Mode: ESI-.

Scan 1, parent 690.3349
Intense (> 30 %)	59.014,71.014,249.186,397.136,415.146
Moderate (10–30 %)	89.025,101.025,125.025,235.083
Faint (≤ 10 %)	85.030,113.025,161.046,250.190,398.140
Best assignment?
Precursor ion composition C32H52NO15-; no structure assigned. Collision energy 27.5.
Peak formulas, by exact mass: 415.146 = C15H27O13-; 397.136 = C15H25O12-; 249.186 = C16H25O2-; 235.083 = C9H15O7-; 161.046 = C6H9O5-; 125.025 = C6H5O3-; 113.025 = C5H5O3-; 101.025 = C4H5O3-; 89.025 = C3H5O3-; 85.030 = C4H5O2-; 71.014 = C3H3O2-; 59.014 = C2H3O2-

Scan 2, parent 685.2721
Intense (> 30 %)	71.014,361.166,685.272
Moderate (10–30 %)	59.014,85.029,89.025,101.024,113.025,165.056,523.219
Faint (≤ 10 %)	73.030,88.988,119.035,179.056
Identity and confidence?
The ion is C32H45O16-. Collision energy 27.5.
Peak formulas, by exact mass: 685.272 = C32H45O16- precursor; 523.219 = C26H35O11-; 361.166 = C20H25O6-; 179.056 = C6H11O6-; 165.056 = C9H9O3-; 119.035 = C4H7O4-; 113.025 = C5H5O3-; 101.024 = C4H5O3-; 89.025 = C3H5O3-; 88.988 = C2HO4-; 85.029 = C4H5O2-; 73.030 = C3H5O2-; 71.014 = C3H3O2-; 59.014 = C2H3O2-

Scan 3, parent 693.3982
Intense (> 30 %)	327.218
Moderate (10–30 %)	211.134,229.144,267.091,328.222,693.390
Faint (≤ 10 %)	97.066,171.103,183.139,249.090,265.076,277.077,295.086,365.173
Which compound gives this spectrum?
Unknown. Collision energy 27.5.

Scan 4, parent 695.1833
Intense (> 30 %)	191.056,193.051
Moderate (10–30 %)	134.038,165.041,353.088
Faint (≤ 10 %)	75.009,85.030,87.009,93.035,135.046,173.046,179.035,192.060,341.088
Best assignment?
Ion C31H35O18-, likely [M-H]- of C31H36O18; structure open. Collision energy 27.5.
Peak formulas, by exact mass: 353.088 = C16H17O9-; 341.088 = C15H17O9-; 193.051 = C10H9O4-; 191.056 = C7H11O6-; 165.041 = C5H9O6-; 134.038 = C8H6O2-•; 85.030 = C4H5O2-; 75.009 = C2H3O3-

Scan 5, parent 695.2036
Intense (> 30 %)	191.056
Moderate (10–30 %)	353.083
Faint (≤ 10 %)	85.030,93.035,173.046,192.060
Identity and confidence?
C28H39O20- fits the precursor and fragments; [M-H]- of C28H40O20. Structure not assigned. Collision energy 27.5.
Peak formulas, by exact mass: 353.083 = C23H13O4-; 191.056 = C7H11O6-; 93.035 = C6H5O-; 85.030 = C4H5O2-

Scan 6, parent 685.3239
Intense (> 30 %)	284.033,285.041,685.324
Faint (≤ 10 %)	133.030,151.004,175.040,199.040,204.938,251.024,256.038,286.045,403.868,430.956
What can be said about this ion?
Ion C37H49O12-, likely [M-H]- of C37H50O12; structure open. Class: Flavonoids. Collision energy 27.5.
Possible structures for C37H50O12 [M-H]- (probability): CCCCCCCCCCCCCCCC(=O)OCC1OC(Oc2cc(O)c3c(=O)cc(-c4ccc(O)c(O)c4)oc3c2)C(O)C(O)C1O (in silico) (0.12); none of these (0.88)
Peak formulas, by exact mass: 685.324 = C37H49O12- precursor; 285.041 = C15H9O6-; 284.033 = C15H8O6-•; 175.040 = C10H7O3-; 133.030 = C8H5O2-

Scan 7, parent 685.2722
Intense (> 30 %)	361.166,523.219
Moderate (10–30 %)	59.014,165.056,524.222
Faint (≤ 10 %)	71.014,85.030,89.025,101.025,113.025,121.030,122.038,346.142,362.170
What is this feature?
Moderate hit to Secoisolariciresinol diglucoside, COc1cc(CC(COC2OC(CO)C(O)C(O)C2O)C(COC2OC(CO)C(O)C(O)C2O)Cc2ccc(O)c(OC)c2)ccc1O; C32H46O16 as [M-H]-. The formula is firmer than the structure. Class: Lignan glycosides. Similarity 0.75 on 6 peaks. Collision energy 27.5.
Peak formulas, by exact mass: 523.219 = C26H35O11-; 361.166 = C20H25O6-; 101.025 = C4H5O3-; 89.025 = C3H5O3-; 71.014 = C3H3O2-; 59.014 = C2H3O2-

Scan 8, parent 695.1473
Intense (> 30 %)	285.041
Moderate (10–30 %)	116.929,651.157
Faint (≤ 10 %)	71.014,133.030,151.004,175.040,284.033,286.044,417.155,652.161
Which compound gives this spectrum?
Ion C30H31O19-, likely [M-H]- of C30H32O19; structure open. Collision energy 27.5.
Possible structures for C30H32O19 [M-H]- (probability): Luteolin 7-O-(6''-O-malonyl)-diglucoside, O=C(O)CC(=O)OCC1OC(OCC2OC(Oc3cc(O)c4c(=O)cc(-c5ccc(O)c(O)c5)oc4c3)C(O)C(O)C2O)C(O)C(O)C1O (0.16); none of these (0.84)
Peak formulas, by exact mass: 651.157 = C29H31O17- loss of CO2; 285.041 = C15H9O6-; 133.030 = C8H5O2-

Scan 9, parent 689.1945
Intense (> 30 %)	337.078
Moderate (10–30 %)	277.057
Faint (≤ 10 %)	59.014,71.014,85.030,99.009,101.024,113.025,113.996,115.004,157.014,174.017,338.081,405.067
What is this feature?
Ion formula probably C29H37O19-. Collision energy 27.5.
Peak formulas, by exact mass: 337.078 = C12H17O11-; 277.057 = C10H13O9-; 115.004 = C4H3O4-; 113.025 = C5H5O3-; 85.030 = C4H5O2-; 59.014 = C2H3O2-

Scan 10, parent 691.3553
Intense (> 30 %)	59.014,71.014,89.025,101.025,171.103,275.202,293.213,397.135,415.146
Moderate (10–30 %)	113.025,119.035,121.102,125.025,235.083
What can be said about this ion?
Ion formula probably C33H55O15-. Collision energy 27.5.
Peak formulas, by exact mass: 415.146 = C15H27O13-; 397.135 = C15H25O12-; 293.213 = C18H29O3-; 275.202 = C18H27O2-; 235.083 = C9H15O7-; 171.103 = C9H15O3-; 125.025 = C6H5O3-; 121.102 = C9H13-; 119.035 = C4H7O4-; 113.025 = C5H5O3-; 101.025 = C4H5O3-; 89.025 = C3H5O3-; 71.014 = C3H3O2-; 59.014 = C2H3O2-

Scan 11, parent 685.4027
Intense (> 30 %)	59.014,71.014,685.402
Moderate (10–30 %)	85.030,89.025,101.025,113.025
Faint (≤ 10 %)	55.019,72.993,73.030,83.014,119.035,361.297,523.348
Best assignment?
Ion C32H61O15-, likely [M-H]- of C32H62O15; structure open. Collision energy 27.5.
Peak formulas, by exact mass: 685.402 = C32H61O15- precursor; 361.297 = C20H41O5-; 119.035 = C4H7O4-; 113.025 = C5H5O3-; 101.025 = C4H5O3-; 89.025 = C3H5O3-; 85.030 = C4H5O2-; 83.014 = C4H3O2-; 73.030 = C3H5O2-; 72.993 = C2HO3-; 71.014 = C3H3O2-; 59.014 = C2H3O2-; 55.019 = C3H3O-

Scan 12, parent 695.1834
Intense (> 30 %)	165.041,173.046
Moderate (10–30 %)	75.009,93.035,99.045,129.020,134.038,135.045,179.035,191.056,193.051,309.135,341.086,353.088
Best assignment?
Ion C31H35O18-, likely [M-H]- of C31H36O18; structure open. Collision energy 27.5.
Peak formulas, by exact mass: 353.088 = C16H17O9-; 309.135 = C16H21O6-; 193.051 = C10H9O4-; 191.056 = C7H11O6-; 179.035 = C9H7O4-; 173.046 = C7H9O5-; 165.041 = C5H9O6-; 135.045 = C8H7O2-; 134.038 = C8H6O2-•; 129.020 = C5H5O4-; 99.045 = C5H7O2-; 93.035 = C6H5O-; 75.009 = C2H3O3-

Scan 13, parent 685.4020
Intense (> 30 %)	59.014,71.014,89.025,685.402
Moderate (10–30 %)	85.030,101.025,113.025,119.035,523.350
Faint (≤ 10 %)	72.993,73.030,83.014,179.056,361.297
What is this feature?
Ion C32H61O15-, likely [M-H]- of C32H62O15; structure open. Collision energy 27.5.
Peak formulas, by exact mass: 685.402 = C32H61O15- precursor; 523.350 = C26H51O10-; 361.297 = C20H41O5-; 179.056 = C6H11O6-; 119.035 = C4H7O4-; 113.025 = C5H5O3-; 101.025 = C4H5O3-; 89.025 = C3H5O3-; 85.030 = C4H5O2-; 83.014 = C4H3O2-; 73.030 = C3H5O2-; 72.993 = C2HO3-; 71.014 = C3H3O2-; 59.014 = C2H3O2-

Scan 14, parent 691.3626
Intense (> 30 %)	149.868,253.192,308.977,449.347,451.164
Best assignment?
No confident match or formula. Collision energy 27.5.

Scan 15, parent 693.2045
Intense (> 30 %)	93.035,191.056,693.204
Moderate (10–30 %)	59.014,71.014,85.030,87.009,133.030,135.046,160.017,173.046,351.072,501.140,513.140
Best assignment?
Ion C32H37O17-, likely [M-H]- of C32H38O17; structure open. Collision energy 27.5.
Peak formulas, by exact mass: 693.204 = C32H37O17- precursor; 513.140 = C26H25O11-; 351.072 = C16H15O9-; 191.056 = C7H11O6-; 173.046 = C7H9O5-; 135.046 = C8H7O2-; 133.030 = C8H5O2-; 93.035 = C6H5O-; 87.009 = C3H3O3-; 85.030 = C4H5O2-; 71.014 = C3H3O2-; 59.014 = C2H3O2-

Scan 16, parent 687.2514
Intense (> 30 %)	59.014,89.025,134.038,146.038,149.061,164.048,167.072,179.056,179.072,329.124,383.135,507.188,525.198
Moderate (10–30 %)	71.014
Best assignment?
Ion formula probably C31H43O17-. Collision energy 27.5.
Peak formulas, by exact mass: 525.198 = C25H33O12-; 507.188 = C25H31O11-; 383.135 = C18H23O9-; 329.124 = C15H21O8-; 179.072 = C10H11O3-; 179.056 = C6H11O6-; 167.072 = C9H11O3-; 164.048 = C9H8O3-•; 149.061 = C9H9O2-; 146.038 = C9H6O2-•; 134.038 = C8H6O2-•; 89.025 = C3H5O3-; 71.014 = C3H3O2-; 59.014 = C2H3O2-

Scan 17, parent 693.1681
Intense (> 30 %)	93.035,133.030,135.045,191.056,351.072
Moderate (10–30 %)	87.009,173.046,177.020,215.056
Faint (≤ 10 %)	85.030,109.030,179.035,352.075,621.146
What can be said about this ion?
Ion C31H33O18-, likely [M-H]- of C31H34O18; structure open. Collision energy 27.5.
Peak formulas, by exact mass: 621.146 = C28H29O16- loss of C3H4O2; 351.072 = C16H15O9-; 215.056 = C9H11O6-; 191.056 = C7H11O6-; 179.035 = C9H7O4-; 177.020 = C9H5O4-; 173.046 = C7H9O5-; 135.045 = C8H7O2-; 133.030 = C8H5O2-; 109.030 = C6H5O2-; 93.035 = C6H5O-; 87.009 = C3H3O3-; 85.030 = C4H5O2-

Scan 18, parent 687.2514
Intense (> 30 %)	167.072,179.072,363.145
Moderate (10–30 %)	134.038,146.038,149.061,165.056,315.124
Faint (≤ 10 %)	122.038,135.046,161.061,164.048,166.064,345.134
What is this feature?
The ion is C31H43O17-. Collision energy 27.5.
Peak formulas, by exact mass: 363.145 = C19H23O7-; 345.134 = C19H21O6-; 315.124 = C18H19O5-; 179.072 = C10H11O3-; 167.072 = C9H11O3-; 165.056 = C9H9O3-; 161.061 = C10H9O2-; 149.061 = C9H9O2-; 146.038 = C9H6O2-•; 135.046 = C8H7O2-; 134.038 = C8H6O2-•

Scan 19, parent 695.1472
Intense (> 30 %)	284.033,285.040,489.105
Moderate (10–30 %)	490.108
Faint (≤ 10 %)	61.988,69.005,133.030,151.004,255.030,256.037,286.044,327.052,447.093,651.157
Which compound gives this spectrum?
[M-H]- of C30H32O19: Kaempferol 3-(6''-malonylglucoside)-7-glucoside, O=C(O)CC(=O)OCC1OC(Oc2c(-c3ccc(O)cc3)oc3cc(OC4OC(CO)C(O)C(O)C4O)cc(O)c3c2=O)C(O)C(O)C1O, or an isomer much like it. Class: Flavonoids. Collision energy 27.5.
Peak formulas, by exact mass: 651.157 = C29H31O17- loss of CO2; 489.105 = C23H21O12-; 285.040 = C15H9O6-; 284.033 = C15H8O6-•

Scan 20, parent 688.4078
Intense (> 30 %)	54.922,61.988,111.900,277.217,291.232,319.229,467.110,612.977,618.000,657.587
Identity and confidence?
Unassigned. Collision energy 27.5.

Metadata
Organism listed for the study: Platycodon grandiflorus
Instrument: Q Exactive
Study: Reference metabolome of Platycodon grandiflorus, several tissues, redundant spectra removed
